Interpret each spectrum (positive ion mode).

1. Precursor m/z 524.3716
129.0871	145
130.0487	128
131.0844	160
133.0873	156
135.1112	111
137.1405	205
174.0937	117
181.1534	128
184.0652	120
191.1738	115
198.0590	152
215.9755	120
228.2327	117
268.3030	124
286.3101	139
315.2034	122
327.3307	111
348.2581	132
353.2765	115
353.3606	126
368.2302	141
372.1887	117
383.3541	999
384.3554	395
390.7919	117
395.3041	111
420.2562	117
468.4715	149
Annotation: lysophosphatidylethanolamine; LPE 21:0; C26H54NO7P; [M+H]+. Retention time: 461 s.
Peaks: m/z 130.0487 C5H8NO3+ | m/z 131.0844 C10H11+ | m/z 228.2327 C14H30NO+ | m/z 286.3101 C18H40NO+ | m/z 383.3541 C24H47O3+ loss of C2H8NO4P | m/z 395.3041 C23H41NO4+•

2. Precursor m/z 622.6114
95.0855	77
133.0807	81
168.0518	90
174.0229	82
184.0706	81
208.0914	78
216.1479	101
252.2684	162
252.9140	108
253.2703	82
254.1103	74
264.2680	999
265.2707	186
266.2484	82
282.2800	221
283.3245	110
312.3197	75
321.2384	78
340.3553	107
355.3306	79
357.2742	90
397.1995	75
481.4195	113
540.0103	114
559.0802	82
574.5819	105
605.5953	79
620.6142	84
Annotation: Lipid: Cer 18:1;O2/22:0 (C40H79NO3, [M+H]+). Double-bond positions are not determined. Retention time: 567 s.
Peaks: m/z 95.0855 C7H11+ | m/z 252.2684 C17H34N+ | m/z 264.2680 C18H34N+ | m/z 266.2484 C17H32NO+ | m/z 282.2800 C18H36NO+ | m/z 340.3553 C22H46NO+

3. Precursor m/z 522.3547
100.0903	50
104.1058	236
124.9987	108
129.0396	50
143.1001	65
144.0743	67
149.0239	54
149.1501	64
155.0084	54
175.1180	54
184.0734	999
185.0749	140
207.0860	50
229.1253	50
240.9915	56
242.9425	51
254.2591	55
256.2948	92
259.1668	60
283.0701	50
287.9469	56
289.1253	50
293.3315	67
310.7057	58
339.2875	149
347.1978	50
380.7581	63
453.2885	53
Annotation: Level 3: LPC 18:1 | C26H52NO7P | [M+H]+. Double-bond position and branching are not determined. Retention time: 375 s.
Peaks: m/z 104.1058 C5H14NO+ | m/z 124.9987 C2H6O4P+ | m/z 149.0239 C8H5O3+ | m/z 184.0734 C5H15NO4P+ | m/z 339.2875 C21H39O3+ loss of C5H14NO4P | m/z 347.1978 C17H32O5P+ loss of C9H21NO2

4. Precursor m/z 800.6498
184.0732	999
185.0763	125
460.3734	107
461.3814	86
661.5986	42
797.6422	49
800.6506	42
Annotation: Level 3: PC O-38:2 | C46H90NO7P | [M+H]+. Retention time: 552 s.
Peaks: m/z 184.0732 C5H15NO4P+ | m/z 800.6506 C46H91NO7P+ (precursor)

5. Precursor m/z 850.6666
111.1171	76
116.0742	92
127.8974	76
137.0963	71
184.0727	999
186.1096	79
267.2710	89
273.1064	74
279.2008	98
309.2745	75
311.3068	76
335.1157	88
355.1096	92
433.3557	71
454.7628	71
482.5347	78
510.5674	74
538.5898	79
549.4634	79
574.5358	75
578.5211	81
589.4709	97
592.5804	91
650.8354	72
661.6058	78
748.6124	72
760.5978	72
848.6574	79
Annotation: [M+H]+ of PC O-42:5, C50H92NO7P (rule-based lipid annotation). Retention time: 568 s.
Peaks: m/z 111.1171 C8H15+ | m/z 137.0963 C9H13O+ | m/z 184.0727 C5H15NO4P+ | m/z 538.5898 C36H76NO+ | m/z 549.4634 C31H66O5P+ | m/z 589.4709 C37H66O3P+ | m/z 592.5804 C42H74N+ | m/z 760.5978 C46H83NO5P+ loss of C4H10O2

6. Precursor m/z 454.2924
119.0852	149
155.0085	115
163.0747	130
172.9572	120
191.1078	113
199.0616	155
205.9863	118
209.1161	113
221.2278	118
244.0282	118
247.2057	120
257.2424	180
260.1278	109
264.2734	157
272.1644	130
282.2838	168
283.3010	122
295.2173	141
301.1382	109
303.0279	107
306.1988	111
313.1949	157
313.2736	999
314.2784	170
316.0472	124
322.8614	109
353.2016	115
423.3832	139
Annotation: Lipid: LPE 16:0 (C21H44NO7P, [M+H]+). Retention time: 368 s.
Peaks: m/z 119.0852 C9H11+ | m/z 163.0747 C10H11O2+ | m/z 209.1161 C12H17O3+ | m/z 247.2057 C17H27O+ | m/z 283.3010 C19H39O+ loss of C2H6NO6P | m/z 313.2736 C19H37O3+ loss of C2H8NO4P

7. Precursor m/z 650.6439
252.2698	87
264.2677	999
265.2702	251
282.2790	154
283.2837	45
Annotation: Cer 18:1;O2/24:0, C42H83NO3, [M+H]+; ceramide by its class-specific fragments. Retention time: 680 s.
Peaks: m/z 252.2698 C17H34N+ | m/z 264.2677 C18H34N+ | m/z 282.2790 C18H36NO+

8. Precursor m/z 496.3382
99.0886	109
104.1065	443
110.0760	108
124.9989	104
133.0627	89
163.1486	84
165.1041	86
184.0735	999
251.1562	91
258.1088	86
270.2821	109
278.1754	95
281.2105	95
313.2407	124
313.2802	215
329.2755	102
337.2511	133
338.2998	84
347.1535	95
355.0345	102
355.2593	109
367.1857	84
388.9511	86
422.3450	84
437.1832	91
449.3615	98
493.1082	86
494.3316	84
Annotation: Fragments are those of a lysophosphatidylcholine. Mass fits LPC 16:0, C24H50NO7P, as [M+H]+. The spectrum gives chain length, not branching or attachment site. Retention time: 361 s.
Peaks: m/z 104.1065 C5H14NO+ | m/z 124.9989 C2H6O4P+ | m/z 163.1486 C12H19+ | m/z 184.0735 C5H15NO4P+ | m/z 258.1088 C8H21NO6P+ | m/z 313.2407 C21H31NO+• | m/z 337.2511 C17H38O4P+ loss of C7H13NO3 | m/z 355.2593 C17H40O5P+ loss of C7H11NO2 | m/z 367.1857 C16H32O7P+ loss of C8H19N

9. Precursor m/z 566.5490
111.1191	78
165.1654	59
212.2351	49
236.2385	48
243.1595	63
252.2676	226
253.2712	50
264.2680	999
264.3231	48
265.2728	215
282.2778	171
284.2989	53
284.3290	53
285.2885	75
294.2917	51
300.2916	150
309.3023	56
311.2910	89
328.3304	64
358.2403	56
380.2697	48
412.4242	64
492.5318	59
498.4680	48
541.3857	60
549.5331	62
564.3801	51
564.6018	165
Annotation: Cer 18:1;O2/18:0, C36H71NO3, [M+H]+; ceramide by its class-specific fragments. Double-bond positions are not determined. Retention time: 721 s.
Peaks: m/z 236.2385 C16H30N+ | m/z 252.2676 C17H34N+ | m/z 264.2680 C18H34N+ | m/z 282.2778 C18H36NO+ | m/z 284.3290 C19H42N+

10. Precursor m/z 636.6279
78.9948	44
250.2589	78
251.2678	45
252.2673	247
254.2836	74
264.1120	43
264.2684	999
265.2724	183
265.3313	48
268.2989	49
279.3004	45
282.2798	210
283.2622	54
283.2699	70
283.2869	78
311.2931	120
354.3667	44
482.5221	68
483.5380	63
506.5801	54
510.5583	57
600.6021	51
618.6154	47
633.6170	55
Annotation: Level 3: Cer 18:1;O2/23:0 | C41H81NO3 | [M+H]+. Retention time: 724 s.
Peaks: m/z 252.2673 C17H34N+ | m/z 254.2836 C17H36N+ | m/z 264.2684 C18H34N+ | m/z 268.2989 C18H38N+ | m/z 282.2798 C18H36NO+ | m/z 283.2622 C18H35O2+ | m/z 311.2931 C20H39O2+ | m/z 510.5583 C34H72NO+ loss of C7H10O2 | m/z 618.6154 C41H80NO2+ loss of H2O

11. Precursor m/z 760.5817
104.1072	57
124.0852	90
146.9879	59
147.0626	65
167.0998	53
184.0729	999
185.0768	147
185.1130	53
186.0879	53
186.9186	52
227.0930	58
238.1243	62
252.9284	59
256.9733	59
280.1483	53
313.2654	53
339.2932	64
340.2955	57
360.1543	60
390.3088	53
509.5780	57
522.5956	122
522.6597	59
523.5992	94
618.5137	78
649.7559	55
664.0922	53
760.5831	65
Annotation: Fragments are those of a phosphatidylcholine. Mass fits PC 34:1, C42H82NO8P, as [M+H]+. Only the total of carbons and double bonds is known. Retention time: 784 s.
Peaks: m/z 104.1072 C5H14NO+ | m/z 184.0729 C5H15NO4P+ | m/z 186.0879 C5H17NO4P+ | m/z 360.1543 C16H27NO6P+ | m/z 522.5956 C36H76N+ | m/z 760.5831 C42H83NO8P+ (precursor)

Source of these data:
Source given for the study: Pseudomonas aeruginosa group
Acquired on: maXis
Sample metadata: health: cystic fibrosis; material: sputum culture in artificial CF medium; setting: pH 5
Project: WinCF pH Experiments
